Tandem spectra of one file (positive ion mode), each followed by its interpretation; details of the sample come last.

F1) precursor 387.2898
• 145.100   37
• 147.116   23 "C11H15+"
• 157.102   20 "C12H13+"
• 159.116   33 "C12H15+"
• 185.132   23 "C14H17+"
• 199.148   34 "C15H19+"
• 209.132   27 "C16H17+"
• 213.164   47 "C16H21+"
• 227.143   37 "C16H19O+"
• 227.179   20 "C17H23+"
• 239.179   25 "C18H23+"
• 337.254   21
• 369.279   100 "C25H37O2+ loss of H2O"
• 370.283   29
Result: The ion is C25H39O3+. Likely class: Steroids and steroid derivatives. (p = 1.00). Retention time: 5.9 min.

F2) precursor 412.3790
• 153.165   3
• 170.190   5 "C11H24N+"
• 177.164   28 "C13H21+"
• 178.167   4
• 195.174   33 "C13H23O+"
• 196.177   4
• 212.201   100 "C13H26NO+"
• 213.204   14
• 230.211   8 "C13H28NO2+"
Result: Likely formula C25H49NO3 ([M+H]+, ion C25H50NO3+). Likely class: Fatty Acyls. (p = 0.99). Retention time: 5.9 min.
Candidates for C25H49NO3 [M+H]+, with the chance of each: CCCCCCCCCCCC(=O)OC(CCCCCCCCCC)CC(N)=O (in silico) 0.14; none of these 0.86

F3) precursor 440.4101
• 149.132   13 "C11H17+"
• 153.128   10 "C10H17O+"
• 163.148   8 "C12H19+"
• 167.144   7 "C11H19O+"
• 183.174   23 "C12H23O+"
• 201.185   8 "C12H25O2+"
• 205.195   38 "C15H25+"
• 206.198   7
• 223.205   37 "C15H27O+"
• 224.209   7
• 240.233   100 "C15H30NO+"
• 241.235   19
• 258.243   32 "C15H32NO2+"
• 259.246   6
Result: Likely formula C27H53NO3 ([M+H]+, ion C27H54NO3+). (p = 0.97). Retention time: 6.0 min.

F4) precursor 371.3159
• 145.100   22 "C11H13+"
• 147.117   16 "C11H15+"
• 157.100   14
• 159.118   28
• 171.138   100 "C10H19O2+"
• 172.142   12
• 173.133   15 "C13H17+"
• 183.118   12
• 187.151   11
• 199.148   19 "C15H19+"
• 201.165   14 "C15H21+"
• 211.146   11
• 213.162   12
• 369.285   20
Result: The ion is C22H43O4+. (p = 0.99). Retention time: 6.0 min.

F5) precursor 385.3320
• 153.127   100 "C10H17O+"
• 154.130   11
• 183.175   4
• 185.154   45 "C11H21O2+"
• 186.155   5
• 201.186   5
• 205.081   3
Result: [M+H]+ of C23H44O4: 2-hydroxy myristic acid-C9:0, CCCCCCCCCCCC(CC(=O)O)OC(=O)CCCCCCCC, or an isomer much like it. Likely class: Fatty Acyls. (p = 1.00). Retention time: 6.2 min.
Candidates for C23H44O4 [M+H]+, with the chance of each: 2-hydroxy myristic acid-C9:0, CCCCCCCCCCCC(CC(=O)O)OC(=O)CCCCCCCC 0.09; 3-tridecanoyloxydecanoic acid, CCCCCCCCCCCCC(=O)OC(CCCCCCC)CC(=O)O 0.04; 7-dodecanoyloxyundecanoic acid, CCCCCCCCCCCC(=O)OC(CCCC)CCCCCC(=O)O 0.04; none of these 0.83

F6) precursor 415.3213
• 145.100   31
• 159.117   36 "C12H15+"
• 185.131   29
• 199.149   32 "C15H19+"
• 209.132   30 "C16H17+"
• 213.165   42
• 227.143   39 "C16H19O+"
• 227.179   30 "C17H23+"
• 245.153   100 "C16H21O2+"
• 337.251   36 "C24H33O+ loss of C3H10O2"
• 355.264   84 "C24H35O2+ loss of C3H8O"
• 356.267   31
• 397.310   82 "C27H41O2+ loss of H2O"
• 413.325   46
Result: The ion is C27H43O3+. Likely class: Steroids and steroid derivatives. (p = 1.00). Retention time: 6.4 min.

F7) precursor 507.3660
• 307.188   35 "C16H28NaO4+"
• 308.193   6
• 337.236   17 "C18H34NaO4+"
• 338.237   4
• 505.386   2
• 507.366   100 "C28H52NaO6+ (precursor)"
Result: Likely formula C28H52O6 ([M+Na]+, ion C28H52NaO6+). Likely class: Fatty Acyls. (p = 0.97). Retention time: 6.4 min.

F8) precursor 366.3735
• 149.132   68 "C11H17+"
• 153.127   29 "C10H17O+"
• 156.137   26 "C9H18NO+"
• 163.148   37 "C12H19+"
• 167.142   19
• 170.154   31 "C10H20NO+"
• 177.165   19
• 181.159   15 "C12H21O+"
• 184.169   16 "C11H22NO+"
• 284.294   21 "C18H38NO+ loss of C6H10"
• 298.312   56
• 331.336   44 "C24H43+ loss of H2O + NH3"
• 349.349   61
• 366.374   100 "C24H48NO+ (precursor)"
Result: Likely formula C24H47NO ([M+H]+, ion C24H48NO+). Likely class: Fatty Acyls. (p = 0.95). Retention time: 6.5 min.

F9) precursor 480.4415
• 147.116   35 "C11H15+"
• 149.132   30 "C11H17+"
• 151.147   19
• 161.133   36 "C12H17+"
• 163.148   24 "C12H19+"
• 165.164   21 "C12H21+"
• 167.143   15 "C11H19O+"
• 175.148   27 "C13H19+"
• 179.179   19 "C13H23+"
• 245.226   88 "C18H29+"
• 246.229   19
• 263.237   100 "C18H31O+"
• 264.242   24
• 280.263   57 "C18H34NO+"
Result: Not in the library, but it fragments like a known compound (CCCCCCCCCCCC(=O)OC(CC=CCCCCCCCC(=O)O)CCCCCC) offset by -0.9840 = +HN -O. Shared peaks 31, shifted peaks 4. That gives C30H57NO3 ([M+H]+). Probably O replaced by NH (such as acid to amide); the site is not known. The formula is firmer than the structure. Retention time: 6.5 min.

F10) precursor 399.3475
• 149.132   100 "C11H17+"
• 150.136   12
• 167.143   50 "C11H19O+"
• 168.147   8
• 199.169   32 "C12H23O2+"
• 200.174   4
Result: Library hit: CCCCCCCCCCCC(=O)OC(CCCCCCCCC)CC(=O)O; C24H46O4; [M+H]+. Branching and double-bond position are not determined by this spectrum. Retention time: 6.5 min.

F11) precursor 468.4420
• 156.137   3
• 170.154   3
• 198.186   3
• 268.264   100 "C17H34NO+"
• 269.267   19
• 286.275   16 "C17H36NO2+"
• 287.277   3
Result: Likely formula C29H57NO3 ([M+H]+, ion C29H58NO3+). Likely class: Fatty Acyls. (p = 0.99). Retention time: 6.6 min.

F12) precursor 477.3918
• 147.116   62 "C11H15+"
• 149.132   42 "C11H17+"
• 151.112   17 "C10H15O+"
• 161.132   59 "C12H17+"
• 163.148   34 "C12H19+"
• 175.149   39 "C13H19+"
• 179.142   27 "C12H19O+"
• 179.180   21 "C13H23+"
• 181.160   22
• 203.178   17
• 245.227   100 "C18H29+"
• 263.238   100 "C18H31O+"
• 276.232   25
• 435.344   34 "C25H48NaO4+ loss of C3H6"
Result: Likely formula C28H54O4 ([M+Na]+, ion C28H54NaO4+). Likely class: Fatty Acyls. This ion alone may not settle the call. (p = 0.92). Retention time: 6.7 min.

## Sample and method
Mass spectrometer: maXis
Run type: standard
Method: LC-MS/MS, maXis Q-ToF, positive mode
Material: synthetic acyl ester mixture with fatty acid C12:0
Title: Synthetic mixtures of acyl esters
MassIVE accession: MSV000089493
